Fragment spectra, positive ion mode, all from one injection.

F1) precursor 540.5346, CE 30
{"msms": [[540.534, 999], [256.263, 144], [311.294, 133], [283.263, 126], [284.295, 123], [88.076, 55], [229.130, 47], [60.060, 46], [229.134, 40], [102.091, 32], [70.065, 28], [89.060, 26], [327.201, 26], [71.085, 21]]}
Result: The ion is C34H70NO3+.
Annotated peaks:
  540.534 = C34H70NO3+ (precursor)
  311.294 = C20H39O2+
  284.295 = C18H38NO+
  283.263 = C18H35O2+
  256.263 = C16H34NO+
  102.091 = C5H12NO+
  88.076 = C4H10NO+
  71.085 = C5H11+
  70.065 = C4H8N+

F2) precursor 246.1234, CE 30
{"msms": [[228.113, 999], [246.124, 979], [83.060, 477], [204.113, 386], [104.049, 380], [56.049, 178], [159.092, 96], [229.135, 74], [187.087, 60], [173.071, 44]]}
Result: 4-Acetamidoantipyrine, C13H15N3O2, [M+H]+, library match (level 2). SMILES CC(=O)Nc1c(C)n(C)n(-c2ccccc2)c1=O. Belongs to Organoheterocyclic compounds > Azoles.
Annotated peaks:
  246.124 = C13H16N3O2+ (precursor)
  228.113 = C13H14N3O+ loss of H2O
  204.113 = C11H14N3O+ loss of C2H2O
  187.087 = C11H11N2O+ loss of C2H5NO
  173.071 = C10H9N2O+ loss of C3H7NO
  159.092 = C10H11N2+ loss of C3H5NO2
  104.049 = C7H6N+
  83.060 = C4H7N2+
  56.049 = C3H6N+

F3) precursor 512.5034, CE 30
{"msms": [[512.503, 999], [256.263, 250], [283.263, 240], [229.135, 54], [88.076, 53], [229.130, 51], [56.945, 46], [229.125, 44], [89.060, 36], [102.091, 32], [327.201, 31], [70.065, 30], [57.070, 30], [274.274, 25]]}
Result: The ion is C32H66NO3+.
Annotated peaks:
  512.503 = C32H66NO3+ (precursor)
  283.263 = C18H35O2+
  274.274 = C16H36NO2+
  256.263 = C16H34NO+
  102.091 = C5H12NO+
  88.076 = C4H10NO+
  70.065 = C4H8N+
  57.070 = C4H9+

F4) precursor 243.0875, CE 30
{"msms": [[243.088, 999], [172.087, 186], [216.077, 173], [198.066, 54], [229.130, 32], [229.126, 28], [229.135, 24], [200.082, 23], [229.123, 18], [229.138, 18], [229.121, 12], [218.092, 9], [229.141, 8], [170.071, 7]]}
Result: [M+H]+ of C12H10N4O2: lumichrome, Cc1cc2nc3[nH]c(=O)[nH]c(=O)c3nc2cc1C. Likely class: Pteridines and derivatives.
Annotated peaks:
  243.088 = C12H11N4O2+ (precursor)
  216.077 = C11H10N3O2+ loss of HCN
  200.082 = C11H10N3O+ loss of HNCO
  198.066 = C11H8N3O+ loss of CH3NO
  172.087 = C10H10N3+ loss of C2HNO2
Chance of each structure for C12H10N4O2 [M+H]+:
  lumichrome, Cc1cc2nc3[nH]c(=O)[nH]c(=O)c3nc2cc1C: 0.93
  something else: 0.07

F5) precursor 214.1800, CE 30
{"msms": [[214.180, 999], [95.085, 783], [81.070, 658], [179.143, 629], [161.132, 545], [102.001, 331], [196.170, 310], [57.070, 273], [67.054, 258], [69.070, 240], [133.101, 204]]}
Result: The ion is C12H24NO2+.
Annotated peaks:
  214.180 = C12H24NO2+ (precursor)
  196.170 = C12H22NO+ loss of H2O
  179.143 = C12H19O+ loss of H2O + NH3
  161.132 = C12H17+ loss of 2 H2O + NH3
  133.101 = C10H13+ loss of C2H11NO2
  95.085 = C7H11+
  81.070 = C6H9+
  69.070 = C5H9+
  67.054 = C5H7+
  57.070 = C4H9+

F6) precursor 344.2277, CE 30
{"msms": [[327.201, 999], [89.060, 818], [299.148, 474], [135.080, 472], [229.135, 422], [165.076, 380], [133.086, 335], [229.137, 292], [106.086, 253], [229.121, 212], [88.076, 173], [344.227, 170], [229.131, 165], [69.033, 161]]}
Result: The ion is C14H34NO8+. Likely class: Organooxygen compounds.
Annotated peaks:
  344.227 = C14H34NO8+ (precursor)
  327.201 = C14H31O8+ loss of NH3
  165.076 = C6H13O5+
  135.080 = C9H11O+
  133.086 = C6H13O3+
  89.060 = C4H9O2+
  69.033 = C4H5O+

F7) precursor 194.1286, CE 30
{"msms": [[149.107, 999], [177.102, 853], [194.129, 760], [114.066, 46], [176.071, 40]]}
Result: Likely formula C10H15N3O ([M+H]+, ion C10H16N3O+).
Annotated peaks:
  194.129 = C10H16N3O+ (precursor)
  177.102 = C10H13N2O+ loss of NH3
  149.107 = C9H13N2+ loss of CH3NO
  114.066 = C4H8N3O+ loss of C6H8

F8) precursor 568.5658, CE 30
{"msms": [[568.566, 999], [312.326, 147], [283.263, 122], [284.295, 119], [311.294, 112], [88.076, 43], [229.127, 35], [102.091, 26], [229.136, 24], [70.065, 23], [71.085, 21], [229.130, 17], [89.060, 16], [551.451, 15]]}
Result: The ion is C36H74NO3+. Likely class: Fatty Acyls.
Annotated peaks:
  568.566 = C36H74NO3+ (precursor)
  312.326 = C20H42NO+
  311.294 = C20H39O2+
  284.295 = C18H38NO+
  283.263 = C18H35O2+
  71.085 = C5H11+
